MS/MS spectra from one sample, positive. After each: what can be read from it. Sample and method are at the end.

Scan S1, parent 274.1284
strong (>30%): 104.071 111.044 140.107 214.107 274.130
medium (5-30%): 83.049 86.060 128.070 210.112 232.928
The ion is C12H20NO6+. tR 2.8 min.
Fragment ions: m/z 83.049 C5H7O+ loss of C7H13NO5 | m/z 86.060 C4H8NO+ loss of C8H12O5 | m/z 104.071 C4H10NO2+ loss of C8H10O4 | m/z 111.044 C6H7O2+ loss of C6H13NO4 | m/z 128.070 C6H10NO2+ loss of C6H10O4 | m/z 140.107 C8H14NO+ loss of C4H6O5 | m/z 210.112 C11H16NO3+ loss of CH2O2 + H2O | m/z 214.107 C10H16NO4+ loss of C2H4O2 | m/z 274.130 C12H20NO6+ precursor

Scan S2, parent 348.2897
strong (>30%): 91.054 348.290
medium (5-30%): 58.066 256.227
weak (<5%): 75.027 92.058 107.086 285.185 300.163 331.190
Likely formula C22H38NO2 ([M]+, ion C22H38NO2+). tR 4.7 min.
Possible structures for C22H38NO2 [M]+ (probability): C[N+](C)(CCCCCCCCCCCCC(=O)O)Cc1ccccc1 (in silico): 0.19 | other: 0.81
Fragment ions: m/z 58.066 C3H8N+ | m/z 91.054 C7H7+ | m/z 256.227 C15H30NO2+ loss of C7H8 | m/z 348.290 C22H38NO2+ precursor

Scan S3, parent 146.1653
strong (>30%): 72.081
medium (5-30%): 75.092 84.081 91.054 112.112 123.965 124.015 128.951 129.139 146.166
Likely formula C7H19N3 ([M+H]+, ion C7H20N3+). Likely class: Organonitrogen compounds. tR 2.7 min.
Possible structures for C7H19N3 [M+H]+ (probability): spermidine, NCCCCNCCCN: 0.22 | other: 0.78
Fragment ions: m/z 72.081 C4H10N+ loss of C3H10N2 | m/z 75.092 C3H11N2+ loss of C4H9N | m/z 129.139 C7H17N2+ loss of NH3 | m/z 146.166 C7H20N3+ precursor

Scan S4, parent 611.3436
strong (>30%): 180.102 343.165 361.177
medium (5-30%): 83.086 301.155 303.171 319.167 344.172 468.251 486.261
Likely formula C33H46N4O7 ([M+H]+, ion C33H47N4O7+). tR 4.6 min.
Fragment ions: m/z 83.086 C6H11+ | m/z 180.102 C10H14NO2+ | m/z 301.155 C17H21N2O3+ | m/z 303.171 C17H23N2O3+ | m/z 319.167 C17H23N2O4+ | m/z 343.165 C19H23N2O4+ | m/z 344.172 C16H26NO7+ | m/z 361.177 C19H25N2O5+ | m/z 486.261 C26H36N3O6+ loss of C7H11NO

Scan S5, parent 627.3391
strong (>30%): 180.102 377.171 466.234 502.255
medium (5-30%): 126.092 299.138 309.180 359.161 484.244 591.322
Likely formula C33H46N4O8 ([M+H]+, ion C33H47N4O8+). Likely class: Tetrapyrroles and derivatives. tR 4.4 min.
Fragment ions: m/z 126.092 C7H12NO+ | m/z 180.102 C10H14NO2+ | m/z 299.138 C17H19N2O3+ | m/z 309.180 C16H25N2O4+ | m/z 359.161 C19H23N2O5+ | m/z 377.171 C19H25N2O6+ | m/z 466.234 C26H32N3O5+ loss of C7H15NO3 | m/z 484.244 C26H34N3O6+ loss of C7H13NO2 | m/z 502.255 C26H36N3O7+ loss of C7H11NO

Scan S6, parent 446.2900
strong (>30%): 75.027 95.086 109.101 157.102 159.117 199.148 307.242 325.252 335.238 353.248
The ion is C26H40NO5+. Likely class: Steroids and steroid derivatives. tR 4.2 min.
Fragment ions: m/z 95.086 C7H11+ | m/z 109.101 C8H13+ | m/z 157.102 C12H13+ | m/z 159.117 C12H15+ | m/z 199.148 C15H19+ | m/z 307.242 C23H31+ loss of C3H9NO5 | m/z 325.252 C23H33O+ loss of C3H7NO4 | m/z 335.238 C24H31O+ loss of C2H9NO4 | m/z 353.248 C24H33O2+ loss of C2H7NO3

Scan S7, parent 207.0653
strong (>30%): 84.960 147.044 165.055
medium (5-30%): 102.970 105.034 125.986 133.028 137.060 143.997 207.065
The ion is C11H11O4+. tR 2.2 min.
Fragment ions: m/z 105.034 C7H5O+ loss of C4H6O3 | m/z 133.028 C8H5O2+ loss of C3H6O2 | m/z 137.060 C8H9O2+ loss of C3H2O2 | m/z 147.044 C9H7O2+ loss of C2H4O2 | m/z 165.055 C9H9O3+ loss of C2H2O | m/z 207.065 C11H11O4+ precursor

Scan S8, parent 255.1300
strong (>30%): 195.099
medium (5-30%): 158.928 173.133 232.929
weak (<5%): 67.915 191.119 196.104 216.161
Not annotated. tR 2.7 min.

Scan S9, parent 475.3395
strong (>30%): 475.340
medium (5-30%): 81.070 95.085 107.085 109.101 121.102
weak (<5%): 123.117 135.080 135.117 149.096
Ion formula probably C29H47O5+. This ion alone may not settle the call. tR 5.0 min.
Fragment ions: m/z 81.070 C6H9+ | m/z 95.085 C7H11+ | m/z 107.085 C8H11+ | m/z 109.101 C8H13+ | m/z 121.102 C9H13+ | m/z 123.117 C9H15+ | m/z 135.080 C9H11O+ | m/z 135.117 C10H15+ | m/z 149.096 C10H13O+ | m/z 475.340 C29H47O5+ precursor

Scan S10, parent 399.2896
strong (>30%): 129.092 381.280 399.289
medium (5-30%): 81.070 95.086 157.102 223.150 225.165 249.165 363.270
The ion is C26H39O3+. Likely class: Steroids and steroid derivatives. tR 3.2 min.
Fragment ions: m/z 81.070 C6H9+ | m/z 95.086 C7H11+ | m/z 129.092 C7H13O2+ | m/z 157.102 C12H13+ | m/z 223.150 C17H19+ loss of C9H20O3 | m/z 225.165 C17H21+ loss of C9H18O3 | m/z 363.270 C26H35O+ loss of 2 H2O | m/z 381.280 C26H37O2+ loss of H2O | m/z 399.289 C26H39O3+ precursor

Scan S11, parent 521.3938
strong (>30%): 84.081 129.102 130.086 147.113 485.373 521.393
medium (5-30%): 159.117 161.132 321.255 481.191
Likely formula C30H52N2O5 ([M+H]+, ion C30H53N2O5+). Likely class: Steroids and steroid derivatives. tR 4.0 min.
Fragment ions: m/z 84.081 C5H10N+ | m/z 129.102 C6H13N2O+ | m/z 130.086 C6H12NO2+ | m/z 147.113 C6H15N2O2+ | m/z 159.117 C12H15+ | m/z 161.132 C12H17+ | m/z 321.255 C19H33N2O2+ | m/z 485.373 C30H49N2O3+ loss of 2 H2O | m/z 521.393 C30H53N2O5+ precursor

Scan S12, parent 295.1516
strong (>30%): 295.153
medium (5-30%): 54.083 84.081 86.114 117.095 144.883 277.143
Not annotated. tR 2.8 min.

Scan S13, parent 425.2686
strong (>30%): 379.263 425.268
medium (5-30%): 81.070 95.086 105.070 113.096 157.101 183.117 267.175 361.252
The ion is C27H37O4+. tR 3.7 min.
Fragment ions: m/z 81.070 C6H9+ | m/z 95.086 C7H11+ | m/z 105.070 C8H9+ | m/z 113.096 C7H13O+ | m/z 157.101 C12H13+ | m/z 183.117 C14H15+ | m/z 267.175 C19H23O+ loss of C8H14O3 | m/z 361.252 C26H33O+ loss of CH2O2 + H2O | m/z 379.263 C26H35O2+ loss of CH2O2 | m/z 425.268 C27H37O4+ precursor

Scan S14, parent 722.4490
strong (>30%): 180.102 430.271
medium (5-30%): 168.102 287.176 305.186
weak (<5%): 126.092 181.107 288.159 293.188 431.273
Unknown. tR 5.0 min.

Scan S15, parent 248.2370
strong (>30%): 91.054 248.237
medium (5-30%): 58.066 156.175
The ion is C17H30N+. tR 4.7 min.
Fragment ions: m/z 58.066 C3H8N+ loss of C14H22 | m/z 91.054 C7H7+ loss of C10H23N | m/z 156.175 C10H22N+ loss of C7H8 | m/z 248.237 C17H30N+ precursor

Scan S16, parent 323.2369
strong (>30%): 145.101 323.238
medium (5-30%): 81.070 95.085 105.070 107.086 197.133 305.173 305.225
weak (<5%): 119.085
The ion is C23H31O+. tR 4.2 min.
Fragment ions: m/z 81.070 C6H9+ | m/z 95.085 C7H11+ | m/z 105.070 C8H9+ | m/z 107.086 C8H11+ | m/z 119.085 C9H11+ | m/z 145.101 C11H13+ loss of C12H18O | m/z 197.133 C15H17+ loss of C8H14O | m/z 305.225 C23H29+ loss of H2O | m/z 323.238 C23H31O+ precursor

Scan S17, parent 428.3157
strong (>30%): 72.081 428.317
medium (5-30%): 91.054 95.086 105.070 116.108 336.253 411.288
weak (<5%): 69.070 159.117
The ion is C27H42NO3+. tR 4.8 min.
Fragment ions: m/z 69.070 C5H9+ | m/z 72.081 C4H10N+ | m/z 91.054 C7H7+ | m/z 95.086 C7H11+ | m/z 105.070 C8H9+ | m/z 116.108 C6H14NO+ | m/z 159.117 C12H15+ | m/z 336.253 C20H34NO3+ loss of C7H8 | m/z 411.288 C27H39O3+ loss of NH3 | m/z 428.317 C27H42NO3+ precursor

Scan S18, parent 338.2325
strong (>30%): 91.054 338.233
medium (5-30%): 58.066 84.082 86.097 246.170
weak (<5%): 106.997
The ion is C19H32NO4+. Likely class: Benzene and substituted derivatives. tR 2.2 min.
Fragment ions: m/z 58.066 C3H8N+ | m/z 84.082 C5H10N+ | m/z 86.097 C5H12N+ | m/z 91.054 C7H7+ | m/z 246.170 C12H24NO4+ loss of C7H8 | m/z 338.233 C19H32NO4+ precursor

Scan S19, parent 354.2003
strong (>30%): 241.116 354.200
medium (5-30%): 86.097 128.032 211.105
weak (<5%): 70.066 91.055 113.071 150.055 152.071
Likely formula C15H29N3O5 ([M+Na]+, ion C15H29N3NaO5+). tR 2.7 min.
Possible structures for C15H29N3O5 [M+Na]+ (probability): Ile-Ser-Ile, CCC(C)C(N)C(=O)NC(CO)C(=O)NC(C(=O)O)C(C)CC: 0.12 | other: 0.88
Fragment ions: m/z 70.066 C4H8N+ | m/z 86.097 C5H12N+ | m/z 91.055 C7H7+ | m/z 113.071 C5H9N2O+ | m/z 128.032 C3H7NNaO3+ | m/z 150.055 C8H8NO2+ | m/z 152.071 C8H10NO2+ | m/z 211.105 C8H16N2NaO3+ loss of C7H13NO2 | m/z 241.116 C9H18N2NaO4+ loss of C6H11NO | m/z 354.200 C15H29N3NaO5+ precursor

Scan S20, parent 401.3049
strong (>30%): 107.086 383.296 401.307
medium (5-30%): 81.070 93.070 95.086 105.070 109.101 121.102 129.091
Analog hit: a known compound | CCOC(=O)CCC(C)C1CCC2C3CCC4CC(O)CCC4(C)C3CC(O)C12C | [M+H-H2O]+ | delta -2.0157 | -H2. (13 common, 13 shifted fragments) Ion formula C26H41O3+. The link is tentative. tR 4.3 min.
Fragment ions: m/z 81.070 C6H9+ | m/z 93.070 C7H9+ | m/z 95.086 C7H11+ | m/z 105.070 C8H9+ | m/z 107.086 C8H11+ | m/z 109.101 C8H13+ | m/z 121.102 C9H13+ | m/z 383.296 C26H39O2+ loss of H2O | m/z 401.307 C26H41O3+ precursor

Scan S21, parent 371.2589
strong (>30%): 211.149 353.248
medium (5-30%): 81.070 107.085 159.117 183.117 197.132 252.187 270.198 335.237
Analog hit: cholic acid | CC(CCC(=O)O)C1CCC2C3C(O)CC4CC(O)CCC4(C)C3CC(O)C12C | [M+H-2H2O]+ | delta -2.0157 | -H2. (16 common, 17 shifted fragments) Ion formula C24H35O3+. Treat the relationship as a lead only. tR 3.6 min.
Fragment ions: m/z 81.070 C6H9+ | m/z 107.085 C8H11+ | m/z 159.117 C12H15+ | m/z 183.117 C14H15+ loss of C10H20O3 | m/z 197.132 C15H17+ loss of C9H18O3 | m/z 211.149 C16H19+ loss of C8H16O3 | m/z 252.187 C19H24+• | m/z 335.237 C24H31O+ loss of 2 H2O | m/z 353.248 C24H33O2+ loss of H2O

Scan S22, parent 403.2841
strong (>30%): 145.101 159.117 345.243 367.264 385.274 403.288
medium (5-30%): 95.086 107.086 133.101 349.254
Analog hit: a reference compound | CC(CCC(=O)O)C1CCC2C3CC(=O)C4CC(O)CCC4(C)C3CCC12C | [M+H-H2O]+ | delta +30.0106 | +CH2O. 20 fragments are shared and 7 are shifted. Ion formula C25H39O4+. The formula is firmer than the structure. tR 4.6 min.
Fragment ions: m/z 95.086 C7H11+ | m/z 107.086 C8H11+ | m/z 133.101 C10H13+ | m/z 145.101 C11H13+ | m/z 159.117 C12H15+ | m/z 349.254 C25H33O+ loss of 3 H2O | m/z 367.264 C25H35O2+ loss of 2 H2O | m/z 385.274 C25H37O3+ loss of H2O | m/z 403.288 C25H39O4+ precursor

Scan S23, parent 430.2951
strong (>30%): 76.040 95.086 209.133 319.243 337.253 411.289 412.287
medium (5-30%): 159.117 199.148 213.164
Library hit: glycocholic acid; C26H43NO6; [M+H-2H2O]+; CC(CCC(=O)NCC(=O)O)C1CCC2C3C(O)CC4CC(O)CCC4(C)C3CC(O)C12C. tR 4.5 min.
Fragment ions: m/z 76.040 C2H6NO2+ | m/z 95.086 C7H11+ | m/z 159.117 C12H15+ | m/z 199.148 C15H19+ | m/z 209.133 C16H17+ | m/z 213.164 C16H21+ | m/z 319.243 C24H31+ loss of C2H9NO4 | m/z 337.253 C24H33O+ loss of C2H7NO3 | m/z 412.287 C26H38NO3+ loss of H2O

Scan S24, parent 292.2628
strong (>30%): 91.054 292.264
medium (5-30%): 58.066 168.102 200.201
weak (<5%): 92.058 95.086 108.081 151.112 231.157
Likely formula C19H34NO ([M]+, ion C19H34NO+). Likely class: Benzene and substituted derivatives. tR 3.9 min.
Possible structures for C19H34NO [M]+ (probability): C[N+](C)(CCCCCCCCCCO)Cc1ccccc1 (in silico): 0.22 | other: 0.78
Fragment ions: m/z 58.066 C3H8N+ | m/z 91.054 C7H7+ | m/z 95.086 C7H11+ loss of C12H23NO | m/z 151.112 C10H15O+ loss of C9H19N | m/z 200.201 C12H26NO+ loss of C7H8 | m/z 292.264 C19H34NO+ precursor

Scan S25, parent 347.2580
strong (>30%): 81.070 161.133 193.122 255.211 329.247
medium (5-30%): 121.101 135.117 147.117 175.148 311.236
The ion is C22H35O3+. Likely class: Steroids and steroid derivatives. tR 4.6 min.
Possible structures (probability): CC1C(=O)OC2CC3C4CCC5CC(O)CCC5(C)C4CCC3(C)C21 as [M+H]+: 0.13 | Dinordeoxycholic acid, CC(C(=O)O)C1CCC2C3CCC4CC(O)CCC4(C)C3CC(O)C12C as [M+H-H2O]+: 0.06 | Bis-nor-chenodeoxycholic-acid, CC(C(=O)O)C1CCC2C3C(O)CC4CC(O)CCC4(C)C3CCC12C as [M+H-H2O]+: 0.04 | other: 0.77
Fragment ions: m/z 81.070 C6H9+ | m/z 121.101 C9H13+ | m/z 135.117 C10H15+ | m/z 147.117 C11H15+ | m/z 161.133 C12H17+ loss of C10H18O3 | m/z 175.148 C13H19+ loss of C9H16O3 | m/z 193.122 C12H17O2+ loss of C10H18O | m/z 255.211 C19H27+ loss of C3H8O3 | m/z 311.236 C22H31O+ loss of 2 H2O | m/z 329.247 C22H33O2+ loss of H2O

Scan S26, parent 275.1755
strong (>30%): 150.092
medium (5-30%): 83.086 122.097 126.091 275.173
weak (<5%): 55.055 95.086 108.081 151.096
Likely formula C16H22N2O2 ([M+H]+, ion C16H23N2O2+). tR 3.2 min.
Fragment ions: m/z 83.086 C6H11+ loss of C10H12N2O2 | m/z 122.097 C8H12N+ loss of C8H11NO2 | m/z 126.091 C7H12NO+ loss of C9H11NO | m/z 150.092 C9H12NO+ loss of C7H11NO | m/z 275.173 C16H23N2O2+ precursor

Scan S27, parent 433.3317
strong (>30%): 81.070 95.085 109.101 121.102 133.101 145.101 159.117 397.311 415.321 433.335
Level 3: related to the [M+H-H2O]+ ion of cholic acid, CC(CCC(=O)O)C1CCC2C3C(O)CC4CC(O)CCC4(C)C3CC(O)C12C, with +C3H6 (+42.0470 Da). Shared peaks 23, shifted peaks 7. That gives C27H45O4+. The link is tentative. tR 4.4 min.
Fragment ions: m/z 81.070 C6H9+ | m/z 95.085 C7H11+ | m/z 109.101 C8H13+ | m/z 121.102 C9H13+ | m/z 133.101 C10H13+ | m/z 145.101 C11H13+ | m/z 159.117 C12H15+ | m/z 397.311 C27H41O2+ loss of 2 H2O | m/z 415.321 C27H43O3+ loss of H2O | m/z 433.335 C27H45O4+ precursor

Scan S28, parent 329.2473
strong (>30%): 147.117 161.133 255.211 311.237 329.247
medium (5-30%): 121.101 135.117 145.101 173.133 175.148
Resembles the [M+H-H2O]+ spectrum of Androsterone (CC12CCC3C(CCC4CC(O)CCC43C)C1CCC2=O, m/z 273.2213); the precursor differs by +C3H4O. (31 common, 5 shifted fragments) Ion formula C22H33O2+. Treat the relationship as a lead only. tR 4.5 min.
Fragment ions: m/z 121.101 C9H13+ | m/z 135.117 C10H15+ loss of C12H18O2 | m/z 145.101 C11H13+ loss of C11H20O2 | m/z 147.117 C11H15+ loss of C11H18O2 | m/z 161.133 C12H17+ loss of C10H16O2 | m/z 173.133 C13H17+ loss of C9H16O2 | m/z 175.148 C13H19+ loss of C9H14O2 | m/z 255.211 C19H27+ loss of C3H6O2 | m/z 311.237 C22H31O+ loss of H2O | m/z 329.247 C22H33O2+ precursor

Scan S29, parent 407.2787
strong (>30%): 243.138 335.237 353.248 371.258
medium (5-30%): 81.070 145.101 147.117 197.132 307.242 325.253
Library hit: 3-alpha-7-beta-12-keto; C24H38O5; [M+H]+; CC(CCC(=O)O)C1CCC2C3C(O)CC4CC(O)CCC4(C)C3CC(=O)C12C. Regioisomers cannot be ruled out by MS2. Class: Lipids and lipid-like molecules / Steroids and steroid derivatives. tR 4.1 min.
Fragment ions: m/z 81.070 C6H9+ | m/z 145.101 C11H13+ | m/z 147.117 C11H15+ | m/z 197.132 C15H17+ | m/z 307.242 C23H31+ loss of CH8O5 | m/z 325.253 C23H33O+ loss of CH6O4 | m/z 335.237 C24H31O+ loss of H8O4 | m/z 353.248 C24H33O2+ loss of 3 H2O | m/z 371.258 C24H35O3+ loss of 2 H2O

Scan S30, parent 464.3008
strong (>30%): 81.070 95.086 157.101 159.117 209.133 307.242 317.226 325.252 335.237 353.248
Likely formula C26H41NO6 ([M+H]+, ion C26H42NO6+). Likely class: Steroids and steroid derivatives. tR 4.2 min.
Possible structures for C26H41NO6 [M+H]+ (probability): CC(=CCC(=O)NCC(=O)O)C1CCC2C3C(O)C(O)C4CC(O)CCC4(C)C3CCC12C (in silico): 0.11 | other: 0.89
Fragment ions: m/z 81.070 C6H9+ | m/z 95.086 C7H11+ | m/z 157.101 C12H13+ | m/z 159.117 C12H15+ | m/z 209.133 C16H17+ | m/z 307.242 C23H31+ loss of C3H11NO6 | m/z 317.226 C24H29+ loss of C2H13NO6 | m/z 325.252 C23H33O+ loss of C3H9NO5 | m/z 335.237 C24H31O+ loss of C2H11NO5 | m/z 353.248 C24H33O2+ loss of C2H9NO4

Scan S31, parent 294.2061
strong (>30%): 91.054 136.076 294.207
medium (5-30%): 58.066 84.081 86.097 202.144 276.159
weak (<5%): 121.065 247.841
The ion is C17H28NO3+. tR 2.5 min.
Possible structures (probability): C[N+](C)(CCCCCCC(O)C(=O)O)Cc1ccccc1 as [M]+ (in silico): 0.18 | octyl 2-amino-3-(4-hydroxyphenyl)propanoate, CCCCCCCCOC(=O)C(N)Cc1ccc(O)cc1 as [M+H]+: 0.06 | other: 0.76
Fragment ions: m/z 58.066 C3H8N+ | m/z 84.081 C5H10N+ | m/z 86.097 C5H12N+ | m/z 91.054 C7H7+ | m/z 121.065 C8H9O+ loss of C9H19NO2 | m/z 136.076 C8H10NO+ loss of C9H18O2 | m/z 202.144 C10H20NO3+ loss of C7H8 | m/z 294.207 C17H28NO3+ precursor

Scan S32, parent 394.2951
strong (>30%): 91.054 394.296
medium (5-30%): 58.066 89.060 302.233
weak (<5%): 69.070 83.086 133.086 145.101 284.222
Ion formula probably C23H40NO4+. tR 3.3 min.
Fragment ions: m/z 58.066 C3H8N+ | m/z 91.054 C7H7+ | m/z 145.101 C11H13+ | m/z 284.222 C16H30NO3+ loss of C7H10O | m/z 302.233 C16H32NO4+ loss of C7H8 | m/z 394.296 C23H40NO4+ precursor

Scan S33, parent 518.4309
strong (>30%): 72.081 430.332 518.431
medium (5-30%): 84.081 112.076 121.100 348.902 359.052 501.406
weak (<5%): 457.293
The ion is C31H56N3O3+. Likely class: Steroids and steroid derivatives. tR 3.7 min.
Fragment ions: m/z 72.081 C4H10N+ | m/z 84.081 C5H10N+ | m/z 112.076 C6H10NO+ | m/z 121.100 C9H13+ | m/z 430.332 C27H44NO3+ loss of C4H12N2 | m/z 501.406 C31H53N2O3+ loss of NH3 | m/z 518.431 C31H56N3O3+ precursor

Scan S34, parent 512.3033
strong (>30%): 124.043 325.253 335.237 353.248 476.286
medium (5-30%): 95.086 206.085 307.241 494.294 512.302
Ion formula probably C27H46NO6S+. tR 4.2 min.
Fragment ions: m/z 95.086 C7H11+ | m/z 124.043 C3H10NO2S+ | m/z 206.085 C8H16NO3S+ | m/z 325.253 C23H33O+ loss of C4H13NO5S | m/z 335.237 C24H31O+ loss of C3H15NO5S | m/z 353.248 C24H33O2+ loss of C3H13NO4S | m/z 476.286 C27H42NO4S+ loss of 2 H2O | m/z 494.294 C27H44NO5S+ loss of H2O | m/z 512.302 C27H46NO6S+ precursor

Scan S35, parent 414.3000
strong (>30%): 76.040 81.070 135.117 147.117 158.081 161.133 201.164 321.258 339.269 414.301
[M+H-2H2O]+ of Glycoursodeoxycholic acid (C26H43NO5); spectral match. CC(CCC(=O)NCC(=O)O)C1CCC2C3C(O)CC4CC(O)CCC4(C)C3CCC12C. tR 4.5 min.
Fragment ions: m/z 76.040 C2H6NO2+ | m/z 81.070 C6H9+ | m/z 135.117 C10H15+ | m/z 147.117 C11H15+ | m/z 158.081 C7H12NO3+ from *C(C)CCC(=O)NCC(=O)O | m/z 161.133 C12H17+ | m/z 201.164 C15H21+ | m/z 321.258 C24H33+ loss of C2H7NO3 | m/z 339.269 C24H35O+ loss of C2H5NO2 | m/z 414.301 C26H40NO3+ precursor

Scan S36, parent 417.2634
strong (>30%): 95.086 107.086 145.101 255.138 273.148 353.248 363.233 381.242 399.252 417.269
Not annotated. tR 4.2 min.

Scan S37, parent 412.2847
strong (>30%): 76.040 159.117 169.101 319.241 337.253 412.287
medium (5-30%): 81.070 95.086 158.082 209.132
Level 3: related to the [M+H-2H2O]+ ion of glycodeoxycholic acid, CC(CCC(=O)NCC(=O)O)C1CCC2C3CCC4CC(O)CCC4(C)C3CC(O)C12C, with -H2 (-2.0157 Da). (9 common, 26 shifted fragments) Ion formula C26H38NO3+. Treat the relationship as a lead only. tR 4.5 min.
Fragment ions: m/z 76.040 C2H6NO2+ | m/z 81.070 C6H9+ | m/z 95.086 C7H11+ | m/z 158.082 C7H12NO3+ | m/z 159.117 C12H15+ | m/z 169.101 C13H13+ | m/z 209.132 C16H17+ | m/z 319.241 C24H31+ loss of C2H7NO3 | m/z 337.253 C24H33O+ loss of C2H5NO2 | m/z 412.287 C26H38NO3+ precursor

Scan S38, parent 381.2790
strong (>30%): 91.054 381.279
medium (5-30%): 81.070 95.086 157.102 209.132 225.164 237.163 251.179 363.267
Ion formula probably C26H37O2+. tR 3.2 min.
Fragment ions: m/z 81.070 C6H9+ | m/z 91.054 C7H7+ | m/z 95.086 C7H11+ | m/z 157.102 C12H13+ | m/z 209.132 C16H17+ loss of C10H20O2 | m/z 225.164 C17H21+ loss of C9H16O2 | m/z 237.163 C18H21+ loss of C8H16O2 | m/z 251.179 C19H23+ loss of C7H14O2 | m/z 363.267 C26H35O+ loss of H2O | m/z 381.279 C26H37O2+ precursor

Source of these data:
Sample origin: Rattus norvegicus
Instrument: Q Exactive
Preparation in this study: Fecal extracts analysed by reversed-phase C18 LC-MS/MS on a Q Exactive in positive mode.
This injection: setting: chronic disruption of rhythms; treatment: prebiotic diet; material: feces
Project: ONR Primary - Rat - fecal
Accession: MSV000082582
